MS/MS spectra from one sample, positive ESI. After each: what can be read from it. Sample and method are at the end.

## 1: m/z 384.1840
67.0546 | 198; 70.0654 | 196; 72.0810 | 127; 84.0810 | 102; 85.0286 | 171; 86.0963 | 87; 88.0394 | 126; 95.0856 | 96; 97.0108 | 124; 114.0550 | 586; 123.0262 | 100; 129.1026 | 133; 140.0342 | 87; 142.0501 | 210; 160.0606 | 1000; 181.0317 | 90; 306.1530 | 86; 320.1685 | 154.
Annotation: Level 4: C19H29NO5S | [M+H]+. tR 4.1 min.
Peak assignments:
- 320.1685 C18H26NO2S+
- 306.1530 C17H24NO2S+
- 181.0317 C9H9O2S+
- 160.0606 C6H10NO4+
- 142.0501 C6H8NO3+
- 140.0342 C6H6NO3+
- 123.0262 C7H7S+
- 114.0550 C5H8NO2+
- 97.0108 C5H5S+
- 95.0856 C7H11+
- 88.0394 C3H6NO2+
- 86.0963 C5H12N+
- 85.0286 C4H5O2+
- 84.0810 C5H10N+
- 72.0810 C4H10N+
- 70.0654 C4H8N+
- 67.0546 C5H7+

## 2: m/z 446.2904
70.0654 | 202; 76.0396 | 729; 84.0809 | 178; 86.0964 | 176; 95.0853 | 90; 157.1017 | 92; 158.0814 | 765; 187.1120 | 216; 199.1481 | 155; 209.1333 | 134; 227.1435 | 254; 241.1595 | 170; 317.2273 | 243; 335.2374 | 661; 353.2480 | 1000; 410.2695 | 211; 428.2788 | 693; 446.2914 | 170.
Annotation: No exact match. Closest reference: glycohyocholic acid, CC(CCC(=O)NCC(=O)O)C1CCC2C3C(O)C(O)C4CC(O)CCC4(C)C3CCC12C ([M+H-H2O]+ 448.3057), shifted by -2.0157 (-H2). Ion formula C26H40NO5+. The formula is firmer than the structure. tR 4.3 min.
Peak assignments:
- 446.2914 C26H40NO5+ (precursor)
- 428.2788 C26H38NO4+
- 410.2695 C26H36NO3+
- 353.2480 C24H33O2+
- 335.2374 C24H31O+
- 317.2273 C24H29+
- 227.1435 C16H19O+
- 209.1333 C16H17+
- 199.1481 C15H19+
- 187.1120 C13H15O+
- 158.0814 C7H12NO3+
- 157.1017 C12H13+
- 95.0853 C7H11+
- 76.0396 C2H6NO2+

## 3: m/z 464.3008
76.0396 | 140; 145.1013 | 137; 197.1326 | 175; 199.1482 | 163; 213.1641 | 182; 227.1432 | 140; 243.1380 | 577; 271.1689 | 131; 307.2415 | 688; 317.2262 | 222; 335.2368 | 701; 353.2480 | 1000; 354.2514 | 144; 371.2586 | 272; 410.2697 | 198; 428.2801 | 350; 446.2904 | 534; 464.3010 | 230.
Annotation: Level 3: related to the [M+H]+ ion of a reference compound, CC(CCC(=O)OCCN)C1CCC2C3C(O)CC4CC(O)CCC4(C)C3CC(=O)C12C, with +O -H2 (+13.9793 Da). Likely C26H41NO6, observed as [M+H]+. Likely change: CH2 oxidized to a carbonyl. The scaffold is a hypothesis. tR 4.2 min.
Peak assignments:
- 464.3010 C26H42NO6+ (precursor)
- 446.2904 C26H40NO5+
- 428.2801 C26H38NO4+
- 410.2697 C26H36NO3+
- 371.2586 C24H35O3+
- 353.2480 C24H33O2+
- 335.2368 C24H31O+
- 317.2262 C24H29+
- 307.2415 C23H31+
- 271.1689 C18H23O2+
- 243.1380 C16H19O2+
- 227.1432 C16H19O+
- 213.1641 C16H21+
- 199.1482 C15H19+
- 197.1326 C15H17+
- 76.0396 C2H6NO2+

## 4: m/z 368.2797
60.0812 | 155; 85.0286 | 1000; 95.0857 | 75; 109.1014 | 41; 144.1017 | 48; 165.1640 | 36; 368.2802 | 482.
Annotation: Ion formula C21H38NO4+; adduct and structure open. Class: Fatty Acyls. Estimated probability 0.99. tR 4.3 min.
Peak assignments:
- 368.2802 C21H38NO4+ (precursor)
- 144.1017 C7H14NO2+
- 109.1014 C8H13+
- 95.0857 C7H11+
- 85.0286 C4H5O2+
- 60.0812 C3H10N+

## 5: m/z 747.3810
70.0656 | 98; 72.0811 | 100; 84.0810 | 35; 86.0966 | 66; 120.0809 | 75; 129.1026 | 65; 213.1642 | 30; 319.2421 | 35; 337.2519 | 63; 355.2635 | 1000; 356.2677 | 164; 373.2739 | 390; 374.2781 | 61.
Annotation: Ion formula C36H59O16+; adduct and structure open. Class: Steroids and steroid derivatives. Estimated probability 0.97. tR 4.2 min.
Peak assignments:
- 373.2739 C24H37O3+
- 355.2635 C24H35O2+
- 337.2519 C24H33O+

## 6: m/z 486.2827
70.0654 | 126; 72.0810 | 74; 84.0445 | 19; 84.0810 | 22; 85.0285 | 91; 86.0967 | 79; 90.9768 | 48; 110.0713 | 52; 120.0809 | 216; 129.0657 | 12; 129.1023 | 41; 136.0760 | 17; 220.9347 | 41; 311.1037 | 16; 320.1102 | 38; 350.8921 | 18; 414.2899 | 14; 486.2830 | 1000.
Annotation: C26H41NNaO6+; most likely C26H41NO6 as [M+Na]+. No structure assigned. Class: Steroids and steroid derivatives. This ion alone may not settle the call. Estimated probability 0.91. tR 4.2 min.
Peak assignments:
- 486.2830 C26H41NNaO6+ (precursor)
- 320.1102 C14H19NNaO6+
- 136.0760 C8H10NO+
- 120.0809 C8H10N+
- 86.0967 C5H12N+
- 85.0285 C4H5O2+
- 84.0810 C5H10N+
- 84.0445 C4H6NO+
- 72.0810 C4H10N+
- 70.0654 C4H8N+

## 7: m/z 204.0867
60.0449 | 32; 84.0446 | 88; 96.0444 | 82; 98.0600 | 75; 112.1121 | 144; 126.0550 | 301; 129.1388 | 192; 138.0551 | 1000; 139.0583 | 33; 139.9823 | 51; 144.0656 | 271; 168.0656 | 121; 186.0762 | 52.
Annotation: Ion formula C8H14NO5+; adduct and structure open. Class: Organooxygen compounds. Estimated probability 1.00. tR 4.0 min.
Peak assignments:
- 186.0762 C8H12NO4+
- 168.0656 C8H10NO3+
- 144.0656 C6H10NO3+
- 138.0551 C7H8NO2+
- 126.0550 C6H8NO2+
- 98.0600 C5H8NO+
- 96.0444 C5H6NO+
- 84.0446 C4H6NO+

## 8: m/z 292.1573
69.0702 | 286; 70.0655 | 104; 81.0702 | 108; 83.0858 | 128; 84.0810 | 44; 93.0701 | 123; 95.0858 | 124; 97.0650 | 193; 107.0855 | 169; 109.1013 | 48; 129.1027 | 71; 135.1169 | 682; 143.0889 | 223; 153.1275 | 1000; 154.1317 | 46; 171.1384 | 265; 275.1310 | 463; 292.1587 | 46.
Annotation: C13H26NO4S+; most likely C13H25NO4S as [M+H]+. No structure assigned. Class: Carboxylic acids and derivatives. Estimated probability 0.98. tR 3.9 min.
Possible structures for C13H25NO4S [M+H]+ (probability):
- 17% CCCCCCCC(CC(=O)O)SCC(N)C(=O)O (in silico)
- 83% something else
Peak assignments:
- 292.1587 C13H26NO4S+ (precursor)
- 275.1310 C13H23O4S+
- 171.1384 C10H19O2+
- 153.1275 C10H17O+
- 143.0889 C8H15S+
- 135.1169 C10H15+
- 109.1013 C8H13+
- 107.0855 C8H11+
- 97.0650 C6H9O+
- 95.0858 C7H11+
- 93.0701 C7H9+
- 84.0810 C5H10N+
- 83.0858 C6H11+
- 81.0702 C6H9+
- 70.0655 C4H8N+
- 69.0702 C5H9+

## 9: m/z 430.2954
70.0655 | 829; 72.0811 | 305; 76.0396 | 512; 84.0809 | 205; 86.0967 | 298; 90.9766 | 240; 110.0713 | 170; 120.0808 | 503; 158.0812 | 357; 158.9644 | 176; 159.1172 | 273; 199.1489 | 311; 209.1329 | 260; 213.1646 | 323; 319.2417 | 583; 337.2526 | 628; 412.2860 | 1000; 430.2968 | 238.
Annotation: Ion formula C26H40NO4+; adduct and structure open. Estimated probability 1.00. tR 4.2 min.
Peak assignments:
- 430.2968 C26H40NO4+ (precursor)
- 412.2860 C26H38NO3+
- 337.2526 C24H33O+
- 319.2417 C24H31+
- 213.1646 C16H21+
- 209.1329 C16H17+
- 199.1489 C15H19+
- 159.1172 C12H15+
- 158.0812 C7H12NO3+
- 120.0808 C8H10N+
- 86.0967 C5H12N+
- 84.0809 C5H10N+
- 76.0396 C2H6NO2+
- 72.0811 C4H10N+
- 70.0655 C4H8N+

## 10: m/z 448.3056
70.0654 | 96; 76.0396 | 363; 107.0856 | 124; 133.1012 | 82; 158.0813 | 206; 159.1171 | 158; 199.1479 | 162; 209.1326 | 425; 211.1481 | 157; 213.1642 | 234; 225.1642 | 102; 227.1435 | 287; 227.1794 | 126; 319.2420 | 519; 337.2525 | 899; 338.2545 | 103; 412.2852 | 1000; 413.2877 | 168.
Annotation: Ion formula C26H42NO5+; adduct and structure open. Class: Steroids and steroid derivatives. Estimated probability 1.00. tR 4.1 min.
Peak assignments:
- 412.2852 C26H38NO3+
- 337.2525 C24H33O+
- 319.2420 C24H31+
- 227.1794 C17H23+
- 227.1435 C16H19O+
- 225.1642 C17H21+
- 213.1642 C16H21+
- 211.1481 C16H19+
- 209.1326 C16H17+
- 199.1479 C15H19+
- 159.1171 C12H15+
- 158.0813 C7H12NO3+
- 133.1012 C10H13+
- 107.0856 C8H11+
- 76.0396 C2H6NO2+
- 70.0654 C4H8N+

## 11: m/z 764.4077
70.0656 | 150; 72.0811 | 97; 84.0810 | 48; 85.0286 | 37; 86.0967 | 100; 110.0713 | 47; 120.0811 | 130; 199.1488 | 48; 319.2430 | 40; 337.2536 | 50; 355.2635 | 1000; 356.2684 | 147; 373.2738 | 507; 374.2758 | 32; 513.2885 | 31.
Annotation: C36H62NO16+; most likely C36H58O16 as [M+NH4]+. No structure assigned. Class: Steroids and steroid derivatives. Estimated probability 0.92. tR 4.2 min.
Possible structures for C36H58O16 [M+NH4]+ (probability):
- 6% CC(CCC(=O)O)C1CCC2C3C(O)CC4CC(OC5OC(C(=O)O)C(O)C(OC6OC(CO)C(O)C(O)C6O)C5O)CCC4(C)C3CC(O)C12C (in silico)
- 5% CC(CCC(=O)O)C1CCC2C3C(O)CC4CC(OC5OC(C(=O)O)C(OC6OC(CO)C(O)C(O)C6O)C(O)C5O)CCC4(C)C3CC(O)C12C (in silico)
- 89% something else
Peak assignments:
- 373.2738 C24H37O3+
- 355.2635 C24H35O2+
- 337.2536 C24H33O+
- 319.2430 C24H31+
- 199.1488 C15H19+

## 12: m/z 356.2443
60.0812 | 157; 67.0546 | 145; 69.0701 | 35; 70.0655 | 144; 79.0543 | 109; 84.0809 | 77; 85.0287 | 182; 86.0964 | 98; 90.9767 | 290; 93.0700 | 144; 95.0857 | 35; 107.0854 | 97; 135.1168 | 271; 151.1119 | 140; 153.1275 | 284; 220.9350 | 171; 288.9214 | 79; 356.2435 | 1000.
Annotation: Level 3: CAR 12:2;O | C19H33NO5 | [M+H]+. tR 4.1 min.
Peak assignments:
- 356.2435 C19H34NO5+ (precursor)
- 153.1275 C10H17O+
- 151.1119 C10H15O+
- 135.1168 C10H15+
- 107.0854 C8H11+
- 95.0857 C7H11+
- 93.0700 C7H9+
- 86.0964 C5H12N+
- 85.0287 C4H5O2+
- 84.0809 C5H10N+
- 79.0543 C6H7+
- 70.0655 C4H8N+
- 69.0701 C5H9+
- 67.0546 C5H7+
- 60.0812 C3H10N+

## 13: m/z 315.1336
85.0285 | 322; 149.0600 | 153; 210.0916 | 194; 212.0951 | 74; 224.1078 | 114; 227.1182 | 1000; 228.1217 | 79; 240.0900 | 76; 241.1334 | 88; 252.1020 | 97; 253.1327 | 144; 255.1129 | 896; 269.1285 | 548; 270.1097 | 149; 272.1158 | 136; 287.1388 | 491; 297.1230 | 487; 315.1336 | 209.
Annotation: C17H19N2O4+; most likely C17H18N2O4 as [M+H]+. No structure assigned. Class: Tetrapyrroles and derivatives. Estimated probability 0.96. tR 4.2 min.
Possible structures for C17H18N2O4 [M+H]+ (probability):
- 18% C=CC1=C(C)C(=O)NC1=Cc1[nH]c(C=O)c(CCC(=O)O)c1C
- 9% C=CC1=C(C)C(=Cc2[nH]c(C=O)c(CCC(=O)O)c2C)NC1=O
- 73% something else
Peak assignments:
- 315.1336 C17H19N2O4+ (precursor)
- 297.1230 C17H17N2O3+
- 287.1388 C16H19N2O3+
- 272.1158 C15H16N2O3+•
- 269.1285 C16H17N2O2+
- 255.1129 C15H15N2O2+
- 253.1327 C16H17N2O+
- 252.1020 C16H14NO2+
- 241.1334 C15H17N2O+
- 227.1182 C14H15N2O+
- 224.1078 C15H14NO+
- 210.0916 C14H12NO+
- 149.0600 C9H9O2+
- 85.0285 C4H5O2+

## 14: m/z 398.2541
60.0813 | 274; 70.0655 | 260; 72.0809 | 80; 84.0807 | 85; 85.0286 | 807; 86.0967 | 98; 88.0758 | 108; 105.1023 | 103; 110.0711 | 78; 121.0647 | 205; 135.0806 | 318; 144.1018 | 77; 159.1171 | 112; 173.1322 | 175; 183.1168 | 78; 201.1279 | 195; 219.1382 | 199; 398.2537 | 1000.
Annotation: CAR 14:3;O2, C21H35NO6, [M+H]+; acylcarnitine by its class-specific fragments. tR 4.0 min.
Peak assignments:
- 398.2537 C21H36NO6+ (precursor)
- 219.1382 C14H19O2+
- 201.1279 C14H17O+
- 183.1168 C14H15+
- 173.1322 C13H17+
- 159.1171 C12H15+
- 144.1018 C7H14NO2+
- 135.0806 C9H11O+
- 121.0647 C8H9O+
- 88.0758 C4H10NO+
- 86.0967 C5H12N+
- 85.0286 C4H5O2+
- 84.0807 C5H10N+
- 72.0809 C4H10N+
- 70.0655 C4H8N+
- 60.0813 C3H10N+

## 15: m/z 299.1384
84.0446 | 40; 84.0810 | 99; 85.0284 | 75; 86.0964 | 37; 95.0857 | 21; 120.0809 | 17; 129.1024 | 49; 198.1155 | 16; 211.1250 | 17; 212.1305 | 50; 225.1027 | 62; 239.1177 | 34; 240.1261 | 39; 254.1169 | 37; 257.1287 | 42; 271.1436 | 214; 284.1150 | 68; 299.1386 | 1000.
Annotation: Tentative composition C17H19N2O3+. Estimated probability 0.89. tR 4.0 min.
Peak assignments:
- 299.1386 C17H19N2O3+ (precursor)
- 284.1150 C16H16N2O3+•
- 271.1436 C16H19N2O2+
- 257.1287 C15H17N2O2+
- 254.1169 C16H16NO2+
- 240.1261 C15H16N2O+•
- 239.1177 C15H15N2O+
- 225.1027 C14H13N2O+
- 212.1305 C14H16N2+•
- 129.1024 C6H13N2O+
- 120.0809 C8H10N+
- 95.0857 C7H11+
- 86.0964 C5H12N+
- 85.0284 C4H5O2+
- 84.0810 C5H10N+
- 84.0446 C4H6NO+

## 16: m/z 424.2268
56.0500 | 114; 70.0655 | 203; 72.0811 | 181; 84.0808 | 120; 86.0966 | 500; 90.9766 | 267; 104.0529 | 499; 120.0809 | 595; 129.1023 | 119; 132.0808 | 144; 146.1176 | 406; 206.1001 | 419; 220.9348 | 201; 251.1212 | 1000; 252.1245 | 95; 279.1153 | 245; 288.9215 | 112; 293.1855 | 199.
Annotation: C21H34N3O4S+; most likely C21H33N3O4S as [M+H]+. No structure assigned. Estimated probability 0.99. tR 3.9 min.
Possible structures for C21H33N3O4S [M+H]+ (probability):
- 14% COC(=O)C(CC(C)C)NC(=O)C(Cc1ccccc1)NC(=O)C(N)CCSC (in silico)
- 3% CCC(C)C(NC(=O)C(Cc1ccccc1)NC(=O)C(N)CCSC)C(=O)OC (in silico)
- 83% something else
Peak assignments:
- 293.1855 C16H25N2O3+
- 279.1153 C14H19N2O2S+
- 251.1212 C13H19N2OS+
- 206.1001 C12H16NS+
- 146.1176 C7H16NO2+
- 132.0808 C9H10N+
- 129.1023 C6H13N2O+
- 120.0809 C8H10N+
- 104.0529 C4H10NS+
- 86.0966 C5H12N+
- 84.0808 C5H10N+
- 72.0811 C4H10N+
- 70.0655 C4H8N+
- 56.0500 C3H6N+

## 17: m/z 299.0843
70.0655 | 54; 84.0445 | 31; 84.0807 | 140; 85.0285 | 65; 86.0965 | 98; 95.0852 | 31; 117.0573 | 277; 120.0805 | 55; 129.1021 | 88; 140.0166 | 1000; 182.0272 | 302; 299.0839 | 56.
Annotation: C16H15N2O2S+; most likely C16H14N2O2S as [M+H]+. No structure assigned. Estimated probability 0.96. tR 4.0 min.
Possible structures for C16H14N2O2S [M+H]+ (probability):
- 17% CC(=O)Nc1ccc(O)c(Sc2c[nH]c3ccccc23)c1 (in silico)
- 83% something else
Peak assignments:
- 299.0839 C16H15N2O2S+ (precursor)
- 182.0272 C8H8NO2S+
- 140.0166 C6H6NOS+
- 120.0805 C8H10N+
- 117.0573 C8H7N+•
- 85.0285 C4H5O2+
- 70.0655 C4H8N+

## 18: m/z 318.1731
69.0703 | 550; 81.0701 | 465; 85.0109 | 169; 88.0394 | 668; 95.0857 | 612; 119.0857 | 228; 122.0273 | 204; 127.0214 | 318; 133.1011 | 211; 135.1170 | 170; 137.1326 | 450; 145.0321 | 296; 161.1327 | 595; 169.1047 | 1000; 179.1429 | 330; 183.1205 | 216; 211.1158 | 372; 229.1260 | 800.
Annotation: C15H28NO4S+; most likely C15H27NO4S as [M+H]+. No structure assigned. Class: Carboxylic acids and derivatives. Estimated probability 0.75. tR 4.3 min.
Possible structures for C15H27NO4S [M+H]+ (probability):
- 5% CCCCCCC=CCC(CC(=O)O)SCC(N)C(=O)O (in silico)
- 5% CCCCCCCC1CC(SCC(N)C(=O)O)CC(=O)O1 (in silico)
- 90% something else
Peak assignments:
- 229.1260 C12H21O2S+
- 211.1158 C12H19OS+
- 183.1205 C11H19S+
- 179.1429 C12H19O+
- 169.1047 C10H17S+
- 161.1327 C12H17+
- 145.0321 C6H9O2S+
- 137.1326 C10H17+
- 135.1170 C10H15+
- 133.1011 C10H13+
- 127.0214 C6H7OS+
- 122.0273 C3H8NO2S+
- 119.0857 C9H11+
- 95.0857 C7H11+
- 88.0394 C3H6NO2+
- 85.0109 C4H5S+
- 81.0701 C6H9+
- 69.0703 C5H9+

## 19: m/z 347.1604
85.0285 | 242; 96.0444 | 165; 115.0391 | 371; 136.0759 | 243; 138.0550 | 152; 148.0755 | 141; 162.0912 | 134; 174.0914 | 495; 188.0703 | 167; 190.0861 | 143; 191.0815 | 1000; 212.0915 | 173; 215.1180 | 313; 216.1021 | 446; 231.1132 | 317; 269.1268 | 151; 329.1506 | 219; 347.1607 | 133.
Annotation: Tentative composition C18H23N2O5+. Estimated probability 0.75. tR 4.0 min.
Peak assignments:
- 347.1607 C18H23N2O5+ (precursor)
- 329.1506 C18H21N2O4+
- 269.1268 C13H19NO5+•
- 231.1132 C13H15N2O2+
- 216.1021 C13H14NO2+
- 215.1180 C13H15N2O+
- 212.0915 C10H14NO4+
- 191.0815 C10H11N2O2+
- 190.0861 C11H12NO2+
- 188.0703 C11H10NO2+
- 174.0914 C11H12NO+
- 162.0912 C10H12NO+
- 148.0755 C9H10NO+
- 138.0550 C7H8NO2+
- 136.0759 C8H10NO+
- 115.0391 C5H7O3+
- 96.0444 C5H6NO+
- 85.0285 C4H5O2+

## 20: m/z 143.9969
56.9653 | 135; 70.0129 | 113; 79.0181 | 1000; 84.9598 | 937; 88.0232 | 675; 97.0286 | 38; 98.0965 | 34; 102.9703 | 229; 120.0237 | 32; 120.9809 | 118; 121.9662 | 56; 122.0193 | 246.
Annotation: No confident match or formula. tR 4.0 min.

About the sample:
Sample origin: Homo sapiens
Acquired on: Q Exactive
Preparation in this study: Stool (about 30 mg) extracted; C18 reversed-phase LC-MS/MS, positive mode, Q Exactive; 5 µL injection.
Sample: material: feces; clinical group: inflammatory bowel disease; method: C18 reversed-phase, positive mode, Q Exactive
Study: SEED - Hyperbaric
Keywords: stool
